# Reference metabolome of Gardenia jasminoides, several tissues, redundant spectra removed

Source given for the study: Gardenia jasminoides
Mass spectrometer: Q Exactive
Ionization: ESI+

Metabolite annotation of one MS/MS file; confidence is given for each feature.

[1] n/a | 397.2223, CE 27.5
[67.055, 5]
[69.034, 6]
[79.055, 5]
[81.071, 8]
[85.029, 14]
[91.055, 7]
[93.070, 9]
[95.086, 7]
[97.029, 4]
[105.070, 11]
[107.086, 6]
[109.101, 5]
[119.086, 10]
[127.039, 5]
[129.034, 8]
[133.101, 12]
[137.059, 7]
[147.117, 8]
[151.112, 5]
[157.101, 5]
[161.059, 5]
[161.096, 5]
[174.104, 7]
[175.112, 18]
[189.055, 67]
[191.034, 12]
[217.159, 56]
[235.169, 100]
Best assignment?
Likely formula C21H32O7 ([M+H]+, ion C21H33O7+).
Peak assignments: 67.055 C5H7+ | 69.034 C4H5O+ | 79.055 C6H7+ | 81.071 C6H9+ | 85.029 C4H5O2+ | 91.055 C7H7+ | 93.070 C7H9+ | 95.086 C7H11+ | 97.029 C5H5O2+ | 105.070 C8H9+ | 107.086 C8H11+ | 109.101 C8H13+ | 119.086 C9H11+ | 127.039 C6H7O3+ | 129.034 C9H5O+ | 133.101 C10H13+ | 137.059 C8H9O2+ | 147.117 C11H15+ | 151.112 C10H15O+ | 157.101 C12H13+ | 161.059 C10H9O2+ | 161.096 C11H13O+ | 175.112 C12H15O+ | 189.055 C11H9O3+ | 191.034 C10H7O4+ | 217.159 C15H21O+ | 235.169 C15H23O2+

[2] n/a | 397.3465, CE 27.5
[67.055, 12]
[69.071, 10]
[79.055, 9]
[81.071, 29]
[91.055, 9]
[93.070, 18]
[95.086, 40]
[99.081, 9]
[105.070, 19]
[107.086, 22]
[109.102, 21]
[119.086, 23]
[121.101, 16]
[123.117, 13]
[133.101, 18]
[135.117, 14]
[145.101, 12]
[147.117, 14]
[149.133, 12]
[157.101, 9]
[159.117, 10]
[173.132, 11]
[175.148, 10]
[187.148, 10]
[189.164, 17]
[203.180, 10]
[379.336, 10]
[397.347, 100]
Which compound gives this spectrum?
Ion formula C28H45O+; adduct and structure open. Likely class: Steroids and steroid derivatives.
Peak assignments: 67.055 C5H7+ | 69.071 C5H9+ | 79.055 C6H7+ | 81.071 C6H9+ | 91.055 C7H7+ | 93.070 C7H9+ | 95.086 C7H11+ | 99.081 C6H11O+ | 105.070 C8H9+ | 107.086 C8H11+ | 109.102 C8H13+ | 119.086 C9H11+ | 121.101 C9H13+ | 123.117 C9H15+ | 133.101 C10H13+ | 135.117 C10H15+ | 145.101 C11H13+ | 147.117 C11H15+ | 149.133 C11H17+ | 157.101 C12H13+ | 159.117 C12H15+ | 173.132 C13H17+ | 175.148 C13H19+ | 187.148 C14H19+ | 189.164 C14H21+ | 203.180 C15H23+ | 379.336 C28H43+ (H2O lost) | 397.347 C28H45O+ precursor

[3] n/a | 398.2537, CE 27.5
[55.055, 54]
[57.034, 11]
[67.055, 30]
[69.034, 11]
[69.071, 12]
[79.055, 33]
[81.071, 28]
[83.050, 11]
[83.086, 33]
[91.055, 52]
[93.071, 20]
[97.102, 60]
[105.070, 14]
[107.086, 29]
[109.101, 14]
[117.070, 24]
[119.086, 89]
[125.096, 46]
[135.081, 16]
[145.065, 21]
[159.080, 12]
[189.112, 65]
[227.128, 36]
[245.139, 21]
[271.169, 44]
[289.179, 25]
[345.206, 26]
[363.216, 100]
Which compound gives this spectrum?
Likely formula C21H32O6 ([M+NH4]+, ion C21H36NO6+).
Peak assignments: 55.055 C4H7+ | 57.034 C3H5O+ | 67.055 C5H7+ | 69.034 C4H5O+ | 69.071 C5H9+ | 79.055 C6H7+ | 81.071 C6H9+ | 83.050 C5H7O+ | 83.086 C6H11+ | 91.055 C7H7+ | 93.071 C7H9+ | 97.102 C7H13+ | 105.070 C8H9+ | 107.086 C8H11+ | 109.101 C8H13+ | 117.070 C9H9+ | 119.086 C9H11+ | 125.096 C8H13O+ | 135.081 C9H11O+ | 145.065 C10H9O+ | 159.080 C11H11O+ | 189.112 C9H17O4+ | 227.128 C12H19O4+ | 245.139 C12H21O5+ | 271.169 C18H23O2+ | 345.206 C21H29O4+ (2 H2O + NH3 lost) | 363.216 C21H31O5+ (H2O + NH3 lost)

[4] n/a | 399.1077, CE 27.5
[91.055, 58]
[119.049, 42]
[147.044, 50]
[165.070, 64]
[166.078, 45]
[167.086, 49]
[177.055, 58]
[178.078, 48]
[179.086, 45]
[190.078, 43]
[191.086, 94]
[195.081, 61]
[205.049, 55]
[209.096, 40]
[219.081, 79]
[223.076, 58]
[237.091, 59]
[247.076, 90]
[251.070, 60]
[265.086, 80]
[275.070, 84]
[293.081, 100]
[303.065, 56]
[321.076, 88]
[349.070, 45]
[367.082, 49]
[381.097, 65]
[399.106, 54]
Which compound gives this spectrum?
Ion formula C21H19O8+; adduct and structure open.
Peak assignments: 91.055 C7H7+ | 119.049 C8H7O+ | 147.044 C9H7O2+ | 165.070 C13H9+ | 166.078 C13H10+• | 167.086 C13H11+ | 177.055 C10H9O3+ | 178.078 C14H10+• | 179.086 C14H11+ | 190.078 C15H10+• | 191.086 C15H11+ | 195.081 C14H11O+ | 205.049 C11H9O4+ | 209.096 C15H13O+ | 219.081 C16H11O+ | 223.076 C15H11O2+ | 237.091 C16H13O2+ | 247.076 C17H11O2+ | 251.070 C16H11O3+ | 265.086 C17H13O3+ | 275.070 C18H11O3+ | 293.081 C18H13O4+ | 303.065 C19H11O4+ (C2H8O4 lost) | 321.076 C19H13O5+ (C2H6O3 lost) | 367.082 C20H15O7+ (CH4O lost) | 381.097 C21H17O7+ (H2O lost) | 399.106 C21H19O8+ precursor

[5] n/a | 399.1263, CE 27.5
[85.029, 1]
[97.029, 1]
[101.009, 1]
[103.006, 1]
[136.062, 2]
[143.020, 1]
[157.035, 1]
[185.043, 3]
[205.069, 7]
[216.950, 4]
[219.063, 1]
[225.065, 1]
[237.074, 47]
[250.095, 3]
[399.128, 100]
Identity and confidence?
Likely formula C16H24O10 ([M+Na]+, ion C16H24NaO10+).
Peak assignments: 185.043 C6H10NaO5+ | 205.069 C6H14NaO6+ | 237.074 C10H14NaO5+ | 399.128 C16H24NaO10+ precursor
Candidates for C16H24O10 [M+Na]+, with the chance of each: loganic acid, CC1C(O)CC2C(C(=O)O)=COC(OC3OC(CO)C(O)C(O)C3O)C21 (0.39) | COC(=O)C1C2CCC(O2)C1(C)C(=O)OC1OC(CO)C(O)C(O)C1O (0.03) | other (0.58)
